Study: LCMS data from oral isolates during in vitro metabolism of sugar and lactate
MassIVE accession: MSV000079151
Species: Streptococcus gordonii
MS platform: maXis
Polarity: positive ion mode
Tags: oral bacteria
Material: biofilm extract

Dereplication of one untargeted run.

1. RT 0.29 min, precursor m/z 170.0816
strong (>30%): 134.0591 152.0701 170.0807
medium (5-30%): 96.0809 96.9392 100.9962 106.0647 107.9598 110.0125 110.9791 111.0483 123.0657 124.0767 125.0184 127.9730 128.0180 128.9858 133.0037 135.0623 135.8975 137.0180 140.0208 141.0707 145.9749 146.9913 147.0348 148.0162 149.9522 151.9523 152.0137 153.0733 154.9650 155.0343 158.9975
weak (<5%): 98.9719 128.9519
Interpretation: C8H12NO3+; most likely C8H11NO3 as [M+H]+. No structure assigned. (p = 0.90).
Ranked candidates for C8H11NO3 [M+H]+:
pyridoxine, Cc1ncc(CO)c(CO)c1O (0.32)
2,5-bis(hydroxymethyl)-4-methylpyridin-3-ol, Cc1c(CO)cnc(CO)c1O (0.08)
not listed (0.60)
Assigned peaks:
96.0809 = C6H10N+
106.0647 = C7H8N+
124.0767 = C7H10NO+
134.0591 = C8H8NO+
152.0701 = C8H10NO2+
170.0807 = C8H12NO3+ (precursor)

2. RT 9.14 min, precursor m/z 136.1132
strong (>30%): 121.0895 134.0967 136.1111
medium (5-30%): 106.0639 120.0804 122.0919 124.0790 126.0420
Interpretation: Ion formula C9H14N+; adduct and structure open. (p = 1.00).
Assigned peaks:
106.0639 = C7H8N+
120.0804 = C8H10N+
136.1111 = C9H14N+ (precursor)

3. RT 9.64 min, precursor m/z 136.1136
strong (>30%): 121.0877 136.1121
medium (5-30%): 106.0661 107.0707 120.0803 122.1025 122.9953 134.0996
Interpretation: Ion formula C9H14N+; adduct and structure open. Likely class: Pyridines and derivatives. (p = 1.00).
Assigned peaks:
106.0661 = C7H8N+
120.0803 = C8H10N+
136.1121 = C9H14N+ (precursor)

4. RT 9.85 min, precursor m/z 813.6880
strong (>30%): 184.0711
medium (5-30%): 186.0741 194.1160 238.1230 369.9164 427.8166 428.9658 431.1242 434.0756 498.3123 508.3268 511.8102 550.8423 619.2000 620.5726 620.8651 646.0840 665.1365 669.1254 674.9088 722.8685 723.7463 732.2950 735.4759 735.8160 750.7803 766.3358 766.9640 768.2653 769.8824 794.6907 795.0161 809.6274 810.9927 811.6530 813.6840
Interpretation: Fragments are those of a sphingomyelin. Mass fits SM 42:2;O2, C47H93N2O6P, as [M+H]+. Sum composition; the individual chains are not resolved.
Assigned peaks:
184.0711 = C5H15NO4P+
194.1160 = C11H16NO2+
238.1230 = C16H16NO+
620.5726 = C36H79NO4P+
813.6840 = C47H94N2O6P+ (precursor)

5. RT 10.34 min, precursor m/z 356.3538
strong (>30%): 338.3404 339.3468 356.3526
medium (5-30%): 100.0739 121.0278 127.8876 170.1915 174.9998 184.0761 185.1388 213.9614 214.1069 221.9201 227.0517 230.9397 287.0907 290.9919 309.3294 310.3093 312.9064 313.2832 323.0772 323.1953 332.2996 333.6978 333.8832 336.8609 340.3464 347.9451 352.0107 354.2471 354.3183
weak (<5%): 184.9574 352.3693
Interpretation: Ion formula C22H46NO2+; adduct and structure open. (p = 0.95).
Assigned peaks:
100.0739 = C5H10NO+
170.1915 = C11H24N+
310.3093 = C20H40NO+
338.3404 = C22H44NO+
356.3526 = C22H46NO2+ (precursor)

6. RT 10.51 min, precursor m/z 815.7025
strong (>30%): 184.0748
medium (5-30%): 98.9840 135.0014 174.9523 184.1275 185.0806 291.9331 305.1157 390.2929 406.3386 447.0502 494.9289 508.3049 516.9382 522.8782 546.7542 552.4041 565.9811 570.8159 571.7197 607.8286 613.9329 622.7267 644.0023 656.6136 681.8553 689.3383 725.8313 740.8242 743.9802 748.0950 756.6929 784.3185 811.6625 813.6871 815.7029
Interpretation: sphingomyelin; SM 42:1;O2; C47H95N2O6P; [M+H]+.
Assigned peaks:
98.9840 = H4O4P+
756.6929 = C46H95NO4P+
815.7029 = C47H96N2O6P+ (precursor)

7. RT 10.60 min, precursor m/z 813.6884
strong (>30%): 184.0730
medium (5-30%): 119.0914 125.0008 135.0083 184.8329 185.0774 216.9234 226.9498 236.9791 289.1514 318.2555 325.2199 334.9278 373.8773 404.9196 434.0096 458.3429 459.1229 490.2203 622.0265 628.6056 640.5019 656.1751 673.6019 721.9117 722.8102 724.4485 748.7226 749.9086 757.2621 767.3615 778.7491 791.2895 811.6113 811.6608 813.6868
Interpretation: SM 42:2;O2, C47H93N2O6P, [M+H]+; sphingomyelin by its class-specific fragments.
Assigned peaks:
125.0008 = C2H6O4P+
184.0730 = C5H15NO4P+
640.5019 = C37H71NO5P+
813.6868 = C47H94N2O6P+ (precursor)

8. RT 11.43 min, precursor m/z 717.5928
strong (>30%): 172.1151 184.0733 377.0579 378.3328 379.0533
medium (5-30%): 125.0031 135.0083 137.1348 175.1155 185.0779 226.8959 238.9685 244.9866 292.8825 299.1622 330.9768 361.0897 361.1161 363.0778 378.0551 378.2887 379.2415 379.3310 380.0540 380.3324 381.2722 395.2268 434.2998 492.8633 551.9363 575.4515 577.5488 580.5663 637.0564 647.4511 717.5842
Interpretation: Lipid: SM 35:1;O2 (C40H81N2O6P, [M+H]+). Only the total of carbons and double bonds is known.
Assigned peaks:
378.3328 = C24H44NO2+
395.2268 = C17H36N2O6P+
434.2998 = C22H45NO5P+
575.4515 = C31H64N2O5P+
580.5663 = C37H74NO3+
717.5842 = C40H82N2O6P+ (precursor)

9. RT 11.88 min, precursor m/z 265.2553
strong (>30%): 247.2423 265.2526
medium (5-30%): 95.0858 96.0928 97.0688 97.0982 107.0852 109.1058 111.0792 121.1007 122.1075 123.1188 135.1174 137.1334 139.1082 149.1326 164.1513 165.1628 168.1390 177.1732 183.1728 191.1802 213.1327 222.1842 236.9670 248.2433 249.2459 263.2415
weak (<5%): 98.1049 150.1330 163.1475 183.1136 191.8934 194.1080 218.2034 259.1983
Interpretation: Ion formula C18H33O+; adduct and structure open. (p = 0.92).
Assigned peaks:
95.0858 = C7H11+
107.0852 = C8H11+
111.0792 = C7H11O+
121.1007 = C9H13+
135.1174 = C10H15+
137.1334 = C10H17+
149.1326 = C11H17+
163.1475 = C12H19+
165.1628 = C12H21+
183.1728 = C12H23O+
191.1802 = C14H23+
247.2423 = C18H31+
265.2526 = C18H33O+ (precursor)

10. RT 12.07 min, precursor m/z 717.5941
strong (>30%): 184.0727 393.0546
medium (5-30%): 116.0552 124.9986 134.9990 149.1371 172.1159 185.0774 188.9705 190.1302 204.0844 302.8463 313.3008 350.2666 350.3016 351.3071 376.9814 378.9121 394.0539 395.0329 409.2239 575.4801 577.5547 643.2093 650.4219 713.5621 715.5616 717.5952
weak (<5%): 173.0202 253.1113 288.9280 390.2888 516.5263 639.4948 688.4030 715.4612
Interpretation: Level 3: SM 35:1;O2 | C40H81N2O6P | [M+H]+. Only the total of carbons and double bonds is known.
Assigned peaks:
184.0727 = C5H15NO4P+
350.2666 = C21H36NO3+
350.3016 = C22H40NO2+
575.4801 = C33H68O5P+
717.5952 = C40H82N2O6P+ (precursor)

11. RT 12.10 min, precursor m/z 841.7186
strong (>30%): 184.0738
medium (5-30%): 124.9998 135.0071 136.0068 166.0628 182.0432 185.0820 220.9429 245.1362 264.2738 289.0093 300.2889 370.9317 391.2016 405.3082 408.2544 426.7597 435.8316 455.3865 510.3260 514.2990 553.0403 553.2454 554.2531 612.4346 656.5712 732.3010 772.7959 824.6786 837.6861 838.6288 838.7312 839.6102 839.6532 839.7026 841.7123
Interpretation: Level 3: SM 44:2;O2 | C49H97N2O6P | [M+H]+.
Assigned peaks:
124.9998 = C2H6O4P+
300.2889 = C18H38NO2+
656.5712 = C39H79NO4P+
824.6786 = C49H95NO6P+
841.7123 = C49H98N2O6P+ (precursor)

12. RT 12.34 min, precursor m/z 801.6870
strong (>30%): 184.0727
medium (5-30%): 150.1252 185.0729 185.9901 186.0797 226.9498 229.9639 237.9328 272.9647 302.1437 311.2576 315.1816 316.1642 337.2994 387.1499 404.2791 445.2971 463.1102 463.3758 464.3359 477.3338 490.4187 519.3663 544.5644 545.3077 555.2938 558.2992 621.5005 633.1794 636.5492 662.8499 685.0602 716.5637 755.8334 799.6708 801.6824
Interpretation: sphingomyelin; SM 41:1;O2; C46H93N2O6P; [M+H]+. Sum composition; the individual chains are not resolved.
Assigned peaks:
184.0727 = C5H15NO4P+
316.1642 = C15H27NO4P+
477.3338 = C25H50O6P+
621.5005 = C33H70N2O6P+
801.6824 = C46H94N2O6P+ (precursor)

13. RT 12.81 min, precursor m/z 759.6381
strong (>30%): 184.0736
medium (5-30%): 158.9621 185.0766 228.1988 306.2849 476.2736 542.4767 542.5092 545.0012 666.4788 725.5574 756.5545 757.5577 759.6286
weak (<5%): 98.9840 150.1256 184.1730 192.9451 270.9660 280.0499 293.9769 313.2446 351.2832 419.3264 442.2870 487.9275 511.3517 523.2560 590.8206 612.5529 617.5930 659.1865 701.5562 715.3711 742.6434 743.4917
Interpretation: sphingomyelin; SM 38:1;O2; C43H87N2O6P; [M+H]+.
Assigned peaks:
98.9840 = H4O4P+
150.1256 = C10H16N+
313.2446 = C17H33N2O3+
419.3264 = C23H48O4P+
759.6286 = C43H88N2O6P+ (precursor)

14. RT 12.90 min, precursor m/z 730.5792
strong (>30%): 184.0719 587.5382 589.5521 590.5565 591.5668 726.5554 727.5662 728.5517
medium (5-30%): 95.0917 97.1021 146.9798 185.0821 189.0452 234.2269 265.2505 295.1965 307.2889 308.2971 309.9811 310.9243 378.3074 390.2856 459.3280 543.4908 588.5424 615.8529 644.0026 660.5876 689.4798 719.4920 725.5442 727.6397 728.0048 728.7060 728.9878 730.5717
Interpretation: Ion formula C41H81NO7P+; adduct and structure open. Likely class: Glycerophospholipids. (p = 0.92).
Assigned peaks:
97.1021 = C7H13+
184.0719 = C5H15NO4P+
185.0821 = C9H13O4+
265.2505 = C18H33O+
308.2971 = C20H38NO+
587.5382 = C39H71O3+
589.5521 = C39H73O3+
730.5717 = C41H81NO7P+ (precursor)

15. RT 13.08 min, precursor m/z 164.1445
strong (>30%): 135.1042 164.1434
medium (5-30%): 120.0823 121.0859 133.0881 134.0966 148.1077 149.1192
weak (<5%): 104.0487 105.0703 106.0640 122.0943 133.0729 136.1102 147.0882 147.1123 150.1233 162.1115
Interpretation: C11H18N+; most likely C11H17N as [M+H]+. No structure assigned. Likely class: Pyridines and derivatives. (p = 0.97).
Assigned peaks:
105.0703 = C8H9+
106.0640 = C7H8N+
120.0823 = C8H10N+
122.0943 = C8H12N+
134.0966 = C9H12N+
164.1434 = C11H18N+ (precursor)

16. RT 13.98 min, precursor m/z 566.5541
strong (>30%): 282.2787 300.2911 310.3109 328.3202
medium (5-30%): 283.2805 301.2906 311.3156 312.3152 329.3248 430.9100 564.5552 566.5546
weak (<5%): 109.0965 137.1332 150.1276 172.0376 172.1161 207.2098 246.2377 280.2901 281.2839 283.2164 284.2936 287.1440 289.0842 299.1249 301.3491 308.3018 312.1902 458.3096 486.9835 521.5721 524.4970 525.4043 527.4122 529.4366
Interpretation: C36H72NO3+; most likely C36H71NO3 as [M+H]+. No structure assigned. Likely class: Fatty Acyls. (p = 0.97).
Ranked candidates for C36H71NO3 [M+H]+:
CCCCCCCCCCCCCCCCCC(=O)NCCOC(=O)CCCCCCCCCCCCCCC (in silico) (0.08)
CCCCCCCCCCCCCCCCCC(=O)OCCNC(=O)CCCCCCCCCCCCCCC (in silico) (0.06)
N-hexadecanoyl-N-(2-hydroxyethyl)octadecanamide, CCCCCCCCCCCCCCCCCC(=O)N(CCO)C(=O)CCCCCCCCCCCCCCC (0.05)
not listed (0.81)
Assigned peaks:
150.1276 = C10H16N+
282.2787 = C18H36NO+
284.2936 = C18H38NO+
300.2911 = C18H38NO2+
301.2906 = C22H37+
310.3109 = C20H40NO+
328.3202 = C20H42NO2+
566.5546 = C36H72NO3+ (precursor)

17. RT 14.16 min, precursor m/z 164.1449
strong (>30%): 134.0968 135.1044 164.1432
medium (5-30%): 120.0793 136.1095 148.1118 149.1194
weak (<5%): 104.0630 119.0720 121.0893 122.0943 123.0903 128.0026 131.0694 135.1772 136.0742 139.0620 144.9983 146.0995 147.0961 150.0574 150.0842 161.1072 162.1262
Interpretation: C11H18N+; most likely C11H17N as [M+H]+. No structure assigned. (p = 0.98).
Assigned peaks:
120.0793 = C8H10N+
122.0943 = C8H12N+
134.0968 = C9H12N+
148.1118 = C10H14N+
164.1432 = C11H18N+ (precursor)
